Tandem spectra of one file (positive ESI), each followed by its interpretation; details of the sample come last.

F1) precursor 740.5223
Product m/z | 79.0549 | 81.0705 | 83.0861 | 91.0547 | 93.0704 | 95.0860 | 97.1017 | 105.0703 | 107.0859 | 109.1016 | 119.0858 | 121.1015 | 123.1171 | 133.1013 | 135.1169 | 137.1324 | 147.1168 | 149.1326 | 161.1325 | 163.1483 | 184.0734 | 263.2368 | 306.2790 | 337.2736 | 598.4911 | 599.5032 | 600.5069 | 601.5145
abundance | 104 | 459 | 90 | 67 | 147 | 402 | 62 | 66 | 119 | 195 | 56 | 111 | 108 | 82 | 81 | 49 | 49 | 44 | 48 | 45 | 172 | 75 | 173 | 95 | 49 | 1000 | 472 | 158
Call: The ion is C41H75NO8P+. Class: Glycerophospholipids. It comes off at 5.6 min.
Annotated peaks: 599.5032 C39H67O4+ | 337.2736 C21H37O3+ | 306.2790 C20H36NO+ | 263.2368 C18H31O+ | 184.0734 C5H15NO4P+ | 163.1483 C12H19+ | 161.1325 C12H17+ | 149.1326 C11H17+ | 147.1168 C11H15+ | 137.1324 C10H17+ | 135.1169 C10H15+ | 133.1013 C10H13+ | 123.1171 C9H15+ | 121.1015 C9H13+ | 119.0858 C9H11+ | 109.1016 C8H13+ | 107.0859 C8H11+ | 105.0703 C8H9+ | 97.1017 C7H13+ | 95.0860 C7H11+ | 93.0704 C7H9+ | 91.0547 C7H7+ | 83.0861 C6H11+ | 81.0705 C6H9+ | 79.0549 C6H7+

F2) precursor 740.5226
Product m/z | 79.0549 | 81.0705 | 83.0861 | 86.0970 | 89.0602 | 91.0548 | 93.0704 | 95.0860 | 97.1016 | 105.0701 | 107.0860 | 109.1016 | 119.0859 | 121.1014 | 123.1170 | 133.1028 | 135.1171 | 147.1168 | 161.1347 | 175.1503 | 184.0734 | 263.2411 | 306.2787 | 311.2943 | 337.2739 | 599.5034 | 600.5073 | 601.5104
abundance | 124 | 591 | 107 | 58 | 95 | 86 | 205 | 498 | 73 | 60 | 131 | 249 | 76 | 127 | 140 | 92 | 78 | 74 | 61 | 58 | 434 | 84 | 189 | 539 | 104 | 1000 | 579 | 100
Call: The ion is C41H75NO8P+. Class: Glycerophospholipids. It comes off at 6.0 min.
Annotated peaks: 599.5034 C39H67O4+ | 337.2739 C21H37O3+ | 311.2943 C20H39O2+ | 306.2787 C20H36NO+ | 184.0734 C5H15NO4P+ | 147.1168 C11H15+ | 135.1171 C10H15+ | 123.1170 C9H15+ | 121.1014 C9H13+ | 119.0859 C9H11+ | 109.1016 C8H13+ | 107.0860 C8H11+ | 105.0701 C8H9+ | 97.1016 C7H13+ | 95.0860 C7H11+ | 93.0704 C7H9+ | 91.0548 C7H7+ | 86.0970 C5H12N+ | 83.0861 C6H11+ | 81.0705 C6H9+ | 79.0549 C6H7+

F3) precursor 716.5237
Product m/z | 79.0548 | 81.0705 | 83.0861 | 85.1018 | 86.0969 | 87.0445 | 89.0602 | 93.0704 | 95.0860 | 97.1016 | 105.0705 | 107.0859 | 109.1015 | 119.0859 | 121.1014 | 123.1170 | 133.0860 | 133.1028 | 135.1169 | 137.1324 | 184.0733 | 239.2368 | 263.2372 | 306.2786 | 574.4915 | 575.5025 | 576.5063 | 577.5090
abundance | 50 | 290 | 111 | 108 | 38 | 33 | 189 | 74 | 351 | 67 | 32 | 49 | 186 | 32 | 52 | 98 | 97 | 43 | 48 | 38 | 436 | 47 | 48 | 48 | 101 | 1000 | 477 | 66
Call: The ion is C39H75NO8P+. Class: Glycerophospholipids. It comes off at 5.5 min.
Annotated peaks: 575.5025 C37H67O4+ | 306.2786 C20H36NO+ | 263.2372 C18H31O+ | 239.2368 C16H31O+ | 184.0733 C5H15NO4P+ | 135.1169 C10H15+ | 123.1170 C9H15+ | 121.1014 C9H13+ | 109.1015 C8H13+ | 107.0859 C8H11+ | 97.1016 C7H13+ | 95.0860 C7H11+ | 93.0704 C7H9+ | 85.1018 C6H13+ | 83.0861 C6H11+ | 81.0705 C6H9+ | 79.0548 C6H7+

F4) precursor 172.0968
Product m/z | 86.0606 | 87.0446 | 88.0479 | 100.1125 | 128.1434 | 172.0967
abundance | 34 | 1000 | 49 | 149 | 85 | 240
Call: The ion is C8H14NO3+. It comes off at 5.7 min.
Annotated peaks: 172.0967 C8H14NO3+ precursor | 100.1125 C6H14N+ (loss of C2O3) | 87.0446 C4H7O2+ (loss of C4H7NO)

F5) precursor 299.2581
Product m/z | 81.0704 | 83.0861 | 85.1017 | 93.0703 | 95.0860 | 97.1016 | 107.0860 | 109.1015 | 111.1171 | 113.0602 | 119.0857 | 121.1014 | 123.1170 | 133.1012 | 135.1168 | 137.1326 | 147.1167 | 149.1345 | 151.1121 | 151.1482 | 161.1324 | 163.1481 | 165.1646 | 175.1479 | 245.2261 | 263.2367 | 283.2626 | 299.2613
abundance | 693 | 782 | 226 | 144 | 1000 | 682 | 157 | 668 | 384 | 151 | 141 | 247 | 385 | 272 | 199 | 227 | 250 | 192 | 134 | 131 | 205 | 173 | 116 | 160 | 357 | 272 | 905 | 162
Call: The ion is C18H35O3+. It comes off at 5.6 min.
Annotated peaks: 299.2613 C18H35O3+ precursor | 263.2367 C18H31O+ (loss of 2 H2O) | 245.2261 C18H29+ (loss of 3 H2O) | 165.1646 C12H21+ | 163.1481 C12H19+ | 161.1324 C12H17+ | 151.1482 C11H19+ | 151.1121 C10H15O+ | 147.1167 C11H15+ | 137.1326 C10H17+ | 135.1168 C10H15+ | 133.1012 C10H13+ | 123.1170 C9H15+ | 121.1014 C9H13+ | 119.0857 C9H11+ | 113.0602 C6H9O2+ | 111.1171 C8H15+ | 109.1015 C8H13+ | 107.0860 C8H11+ | 97.1016 C7H13+ | 95.0860 C7H11+ | 93.0703 C7H9+ | 85.1017 C6H13+ | 83.0861 C6H11+ | 81.0704 C6H9+

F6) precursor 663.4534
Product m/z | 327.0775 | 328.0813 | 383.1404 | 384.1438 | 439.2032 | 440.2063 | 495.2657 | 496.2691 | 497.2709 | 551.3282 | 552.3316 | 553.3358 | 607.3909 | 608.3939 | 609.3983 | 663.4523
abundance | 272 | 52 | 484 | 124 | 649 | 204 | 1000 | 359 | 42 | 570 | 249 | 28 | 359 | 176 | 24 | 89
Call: Tris(2,4-di-tert-butylphenyl)phosphate, C42H63O4P, [M+H]+, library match (level 2). SMILES CC(C)(C)c1ccc(OP(=O)(Oc2ccc(C(C)(C)C)cc2C(C)(C)C)Oc2ccc(C(C)(C)C)cc2C(C)(C)C)c(C(C)(C)C)c1. Belongs to Organic acids and derivatives > Organic phosphoric acids and derivatives. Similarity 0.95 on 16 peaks. It comes off at 6.1 min.
Annotated peaks: 663.4523 C42H64O4P+ precursor | 607.3909 C38H56O4P+ (loss of C4H8) | 551.3282 C34H48O4P+ | 495.2657 C30H40O4P+ | 439.2032 C26H32O4P+ | 383.1404 C22H24O4P+ | 327.0775 C18H16O4P+

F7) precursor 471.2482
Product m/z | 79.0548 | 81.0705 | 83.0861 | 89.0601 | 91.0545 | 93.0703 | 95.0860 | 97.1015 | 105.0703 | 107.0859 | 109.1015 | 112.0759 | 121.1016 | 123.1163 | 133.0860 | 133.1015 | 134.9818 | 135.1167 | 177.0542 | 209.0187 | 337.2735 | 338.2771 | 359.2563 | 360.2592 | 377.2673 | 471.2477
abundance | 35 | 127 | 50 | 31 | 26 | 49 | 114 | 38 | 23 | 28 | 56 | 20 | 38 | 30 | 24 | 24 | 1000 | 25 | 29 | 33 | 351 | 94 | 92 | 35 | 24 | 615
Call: Ion C22H41NaO7P+, likely [M+Na]+ of C22H41O7P; structure open. Class: Glycerophospholipids. It comes off at 5.4 min.
Annotated peaks: 471.2477 C22H41NaO7P+ precursor | 359.2563 C21H36NaO3+ | 134.9818 CH5NaO4P+ | 109.1015 C8H13+ | 95.0860 C7H11+ | 93.0703 C7H9+ | 83.0861 C6H11+ | 81.0705 C6H9+
Ranked candidates for C22H41O7P [M+Na]+: CCCCCC=CCC=CCCCCCCCC(=O)OCC(O)COP(=O)(O)OC, p=0.43 | CCCCCC=CCC=CCCCCCCCC(=O)OC(CO)COP(=O)(O)OC (in silico), p=0.06 | not listed, p=0.51

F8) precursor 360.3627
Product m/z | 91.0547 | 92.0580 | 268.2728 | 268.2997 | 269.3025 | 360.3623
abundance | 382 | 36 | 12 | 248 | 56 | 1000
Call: [M]+ of C25H46N: Cetalkonium, CCCCCCCCCCCCCCCC[N+](C)(C)Cc1ccccc1, or an isomer much like it. Class: Benzene and substituted derivatives. It comes off at 6.1 min.
Annotated peaks: 360.3623 C25H46N+ precursor | 268.2997 C18H38N+ (loss of C7H8) | 91.0547 C7H7+
Ranked candidates for C25H46N [M]+: Cetalkonium, CCCCCCCCCCCCCCCC[N+](C)(C)Cc1ccccc1, p=0.97 | not listed, p=0.03

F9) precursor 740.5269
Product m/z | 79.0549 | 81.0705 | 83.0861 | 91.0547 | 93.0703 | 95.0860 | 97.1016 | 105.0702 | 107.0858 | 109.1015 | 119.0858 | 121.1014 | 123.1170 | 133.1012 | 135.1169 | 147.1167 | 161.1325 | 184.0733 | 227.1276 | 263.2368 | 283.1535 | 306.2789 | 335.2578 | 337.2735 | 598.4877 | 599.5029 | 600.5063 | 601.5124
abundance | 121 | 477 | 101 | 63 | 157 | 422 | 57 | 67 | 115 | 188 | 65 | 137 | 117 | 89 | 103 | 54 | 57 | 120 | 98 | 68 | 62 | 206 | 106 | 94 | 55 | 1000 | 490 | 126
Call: The ion is C41H75NO8P+. Class: Glycerophospholipids. It comes off at 5.5 min.
Annotated peaks: 599.5029 C39H67O4+ | 337.2735 C21H37O3+ | 335.2578 C21H35O3+ | 306.2789 C20H36NO+ | 283.1535 C15H23O5+ | 263.2368 C18H31O+ | 227.1276 C12H19O4+ | 184.0733 C5H15NO4P+ | 161.1325 C12H17+ | 147.1167 C11H15+ | 135.1169 C10H15+ | 133.1012 C10H13+ | 123.1170 C9H15+ | 121.1014 C9H13+ | 119.0858 C9H11+ | 109.1015 C8H13+ | 107.0858 C8H11+ | 105.0702 C8H9+ | 97.1016 C7H13+ | 95.0860 C7H11+ | 93.0703 C7H9+ | 91.0547 C7H7+ | 83.0861 C6H11+ | 81.0705 C6H9+ | 79.0549 C6H7+

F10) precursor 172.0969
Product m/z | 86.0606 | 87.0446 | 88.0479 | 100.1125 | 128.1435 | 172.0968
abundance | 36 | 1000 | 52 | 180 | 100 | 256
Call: The ion is C8H14NO3+. It comes off at 6.1 min.
Annotated peaks: 172.0968 C8H14NO3+ precursor | 100.1125 C6H14N+ (loss of C2O3) | 87.0446 C4H7O2+ (loss of C4H7NO)

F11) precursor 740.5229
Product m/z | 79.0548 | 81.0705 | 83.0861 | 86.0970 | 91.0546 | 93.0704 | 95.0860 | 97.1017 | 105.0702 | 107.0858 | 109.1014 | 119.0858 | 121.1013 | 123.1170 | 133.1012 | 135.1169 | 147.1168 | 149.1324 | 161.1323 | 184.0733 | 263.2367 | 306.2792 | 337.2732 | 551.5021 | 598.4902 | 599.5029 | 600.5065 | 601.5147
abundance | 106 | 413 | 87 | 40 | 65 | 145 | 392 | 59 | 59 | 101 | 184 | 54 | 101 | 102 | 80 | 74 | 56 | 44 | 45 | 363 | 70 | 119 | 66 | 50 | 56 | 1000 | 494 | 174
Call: The ion is C41H75NO8P+. Class: Glycerophospholipids. It comes off at 5.7 min.
Annotated peaks: 599.5029 C39H67O4+ | 337.2732 C21H37O3+ | 306.2792 C20H36NO+ | 263.2367 C18H31O+ | 184.0733 C5H15NO4P+ | 161.1323 C12H17+ | 149.1324 C11H17+ | 147.1168 C11H15+ | 135.1169 C10H15+ | 133.1012 C10H13+ | 123.1170 C9H15+ | 121.1013 C9H13+ | 119.0858 C9H11+ | 109.1014 C8H13+ | 107.0858 C8H11+ | 105.0702 C8H9+ | 97.1017 C7H13+ | 95.0860 C7H11+ | 93.0704 C7H9+ | 91.0546 C7H7+ | 83.0861 C6H11+ | 81.0705 C6H9+ | 79.0548 C6H7+

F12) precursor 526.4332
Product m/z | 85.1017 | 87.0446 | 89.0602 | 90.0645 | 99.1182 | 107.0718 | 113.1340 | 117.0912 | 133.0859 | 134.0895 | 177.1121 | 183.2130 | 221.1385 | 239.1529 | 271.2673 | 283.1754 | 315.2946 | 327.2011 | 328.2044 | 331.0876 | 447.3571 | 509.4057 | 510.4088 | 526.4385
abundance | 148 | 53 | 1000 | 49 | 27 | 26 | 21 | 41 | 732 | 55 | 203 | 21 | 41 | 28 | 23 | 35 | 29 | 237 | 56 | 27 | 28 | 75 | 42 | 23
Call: Ion C27H60NO8+, likely [M+NH4]+ of C27H56O8; structure open. Class: Organooxygen compounds. It comes off at 5.6 min.
Annotated peaks: 526.4385 C27H60NO8+ precursor | 509.4057 C27H57O8+ (loss of NH3) | 327.2011 C14H31O8+ | 117.0912 C6H13O2+ | 87.0446 C4H7O2+ | 85.1017 C6H13+
Ranked candidates for C27H56O8 [M+NH4]+: CCCCCCCCCCCCCOCCOCCOCCOCCOCCOCCOCCO, p=0.19 | CCCCCCCCCCCC(C)OCCOCCOCCOCCOCCOCCOCCO (in silico), p=0.10 | not listed, p=0.71

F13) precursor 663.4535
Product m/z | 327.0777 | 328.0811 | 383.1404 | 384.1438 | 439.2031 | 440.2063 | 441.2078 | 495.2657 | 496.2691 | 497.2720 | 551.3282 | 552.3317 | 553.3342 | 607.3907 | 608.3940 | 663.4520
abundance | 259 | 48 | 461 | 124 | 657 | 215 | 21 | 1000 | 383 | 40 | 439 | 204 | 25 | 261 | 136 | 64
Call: Putatively Tris(2,4-di-tert-butylphenyl)phosphate (C42H63O4P, [M+H]+): CC(C)(C)c1ccc(OP(=O)(Oc2ccc(C(C)(C)C)cc2C(C)(C)C)Oc2ccc(C(C)(C)C)cc2C(C)(C)C)c(C(C)(C)C)c1. Compound class: Organic acids and derivatives / Organic phosphoric acids and derivatives. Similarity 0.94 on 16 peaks. It comes off at 6.0 min.
Annotated peaks: 663.4520 C42H64O4P+ precursor | 607.3907 C38H56O4P+ (loss of C4H8) | 551.3282 C34H48O4P+ | 495.2657 C30H40O4P+ | 439.2031 C26H32O4P+ | 383.1404 C22H24O4P+ | 327.0777 C18H16O4P+

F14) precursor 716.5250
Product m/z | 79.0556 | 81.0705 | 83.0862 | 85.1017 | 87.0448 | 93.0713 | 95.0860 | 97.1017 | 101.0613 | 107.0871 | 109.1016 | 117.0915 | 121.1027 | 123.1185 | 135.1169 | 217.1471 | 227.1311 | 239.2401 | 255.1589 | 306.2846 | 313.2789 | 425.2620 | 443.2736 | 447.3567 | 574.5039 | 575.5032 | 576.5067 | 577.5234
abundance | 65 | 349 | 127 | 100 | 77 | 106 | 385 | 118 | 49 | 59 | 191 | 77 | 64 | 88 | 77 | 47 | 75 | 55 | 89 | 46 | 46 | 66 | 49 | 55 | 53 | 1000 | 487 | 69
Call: phosphatidylethanolamine; PE 34:2; C39H74NO8P; [M+H]+. It comes off at 6.1 min.
Annotated peaks: 575.5032 C37H67O4+ | 255.1589 C14H23O4+ | 135.1169 C10H15+ | 117.0915 C6H13O2+ | 109.1016 C8H13+ | 97.1017 C7H13+ | 95.0860 C7H11+ | 87.0448 C4H7O2+ | 85.1017 C6H13+ | 83.0862 C6H11+ | 81.0705 C6H9+

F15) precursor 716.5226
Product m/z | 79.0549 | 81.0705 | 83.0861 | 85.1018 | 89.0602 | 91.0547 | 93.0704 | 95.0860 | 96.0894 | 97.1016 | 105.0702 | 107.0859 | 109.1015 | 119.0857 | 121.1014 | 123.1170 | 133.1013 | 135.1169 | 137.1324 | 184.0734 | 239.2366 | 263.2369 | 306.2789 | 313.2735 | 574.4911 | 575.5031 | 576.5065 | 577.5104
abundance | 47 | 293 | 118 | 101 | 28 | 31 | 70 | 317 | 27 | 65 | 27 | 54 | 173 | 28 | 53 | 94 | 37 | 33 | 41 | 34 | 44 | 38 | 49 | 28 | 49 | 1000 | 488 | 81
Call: Fragments are those of a phosphatidylethanolamine. Mass fits PE 34:2, C39H74NO8P, as [M+H]+. It comes off at 5.7 min.
Annotated peaks: 575.5031 C37H67O4+ | 306.2789 C20H36NO+ | 239.2366 C16H31O+ | 137.1324 C10H17+ | 123.1170 C9H15+ | 121.1014 C9H13+ | 109.1015 C8H13+ | 107.0859 C8H11+ | 97.1016 C7H13+ | 95.0860 C7H11+ | 93.0704 C7H9+ | 85.1018 C6H13+ | 83.0861 C6H11+ | 81.0705 C6H9+ | 79.0549 C6H7+

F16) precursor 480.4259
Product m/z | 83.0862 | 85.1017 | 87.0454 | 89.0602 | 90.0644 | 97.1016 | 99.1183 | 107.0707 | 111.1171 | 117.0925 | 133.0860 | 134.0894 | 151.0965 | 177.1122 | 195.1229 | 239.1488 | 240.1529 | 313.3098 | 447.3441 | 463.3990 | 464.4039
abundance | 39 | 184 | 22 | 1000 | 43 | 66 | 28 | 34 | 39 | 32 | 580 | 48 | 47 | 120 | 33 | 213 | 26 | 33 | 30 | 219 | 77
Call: Ion C26H58NO6+, likely [M+NH4]+ of C26H54O6; structure open. Class: Organooxygen compounds. It comes off at 6.0 min.
Annotated peaks: 463.3990 C26H55O6+ (loss of NH3) | 239.1488 C10H23O6+ | 151.0965 C6H15O4+ | 97.1016 C7H13+ | 85.1017 C6H13+
Ranked candidates for C26H54O6 [M+NH4]+: 2-[2-[2-[2-(2-hexadecoxyethoxy)ethoxy]ethoxy]ethoxy]ethanol, CCCCCCCCCCCCCCCCOCCOCCOCCOCCOCCO, p=0.48 | not listed, p=0.52

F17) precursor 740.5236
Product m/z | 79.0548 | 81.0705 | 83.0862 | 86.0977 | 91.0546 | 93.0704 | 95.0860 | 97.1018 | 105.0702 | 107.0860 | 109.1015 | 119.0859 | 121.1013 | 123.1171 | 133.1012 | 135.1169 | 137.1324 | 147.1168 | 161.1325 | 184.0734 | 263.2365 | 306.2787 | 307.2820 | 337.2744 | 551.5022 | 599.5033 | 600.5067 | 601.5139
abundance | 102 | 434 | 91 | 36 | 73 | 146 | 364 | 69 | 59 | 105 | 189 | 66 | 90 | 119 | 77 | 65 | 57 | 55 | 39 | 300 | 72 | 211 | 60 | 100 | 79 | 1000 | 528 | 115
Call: The ion is C41H75NO8P+. Class: Glycerophospholipids. It comes off at 5.9 min.
Annotated peaks: 599.5033 C39H67O4+ | 337.2744 C21H37O3+ | 306.2787 C20H36NO+ | 263.2365 C18H31O+ | 184.0734 C5H15NO4P+ | 147.1168 C11H15+ | 137.1324 C10H17+ | 135.1169 C10H15+ | 133.1012 C10H13+ | 123.1171 C9H15+ | 121.1013 C9H13+ | 119.0859 C9H11+ | 109.1015 C8H13+ | 107.0860 C8H11+ | 105.0702 C8H9+ | 97.1018 C7H13+ | 95.0860 C7H11+ | 93.0704 C7H9+ | 91.0546 C7H7+ | 83.0862 C6H11+ | 81.0705 C6H9+ | 79.0548 C6H7+

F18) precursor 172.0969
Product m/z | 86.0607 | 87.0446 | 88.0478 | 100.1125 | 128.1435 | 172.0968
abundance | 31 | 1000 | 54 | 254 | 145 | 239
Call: The ion is C8H14NO3+. It comes off at 5.9 min.
Annotated peaks: 172.0968 C8H14NO3+ precursor | 100.1125 C6H14N+ (loss of C2O3) | 87.0446 C4H7O2+ (loss of C4H7NO)

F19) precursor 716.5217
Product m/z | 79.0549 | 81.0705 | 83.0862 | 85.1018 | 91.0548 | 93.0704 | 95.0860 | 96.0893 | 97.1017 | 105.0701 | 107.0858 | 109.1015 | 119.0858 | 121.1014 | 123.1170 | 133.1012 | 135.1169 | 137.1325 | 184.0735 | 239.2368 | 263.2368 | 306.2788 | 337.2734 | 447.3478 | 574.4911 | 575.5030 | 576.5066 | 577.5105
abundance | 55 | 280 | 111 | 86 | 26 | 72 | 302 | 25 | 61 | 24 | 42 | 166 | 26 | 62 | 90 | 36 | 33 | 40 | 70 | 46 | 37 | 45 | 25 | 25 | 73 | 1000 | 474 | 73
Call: The ion is C39H75NO8P+. Class: Glycerophospholipids. It comes off at 5.6 min.
Annotated peaks: 575.5030 C37H67O4+ | 306.2788 C20H36NO+ | 239.2368 C16H31O+ | 184.0735 C5H15NO4P+ | 137.1325 C10H17+ | 123.1170 C9H15+ | 121.1014 C9H13+ | 109.1015 C8H13+ | 107.0858 C8H11+ | 97.1017 C7H13+ | 95.0860 C7H11+ | 93.0704 C7H9+ | 85.1018 C6H13+ | 83.0862 C6H11+ | 81.0705 C6H9+ | 79.0549 C6H7+

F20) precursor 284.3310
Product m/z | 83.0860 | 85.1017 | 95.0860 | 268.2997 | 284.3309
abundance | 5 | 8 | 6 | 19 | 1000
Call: The ion is C19H42N+. Class: Organonitrogen compounds. It comes off at 5.5 min.
Annotated peaks: 284.3309 C19H42N+ precursor | 268.2997 C18H38N+ (loss of CH4) | 85.1017 C6H13+ | 83.0860 C6H11+

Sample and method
Species: Zea mays
Instrument: Q-Exactive
Health: infected
Method: Q-Exactive LC-MS/MS
Dataset: 3D-Maize I
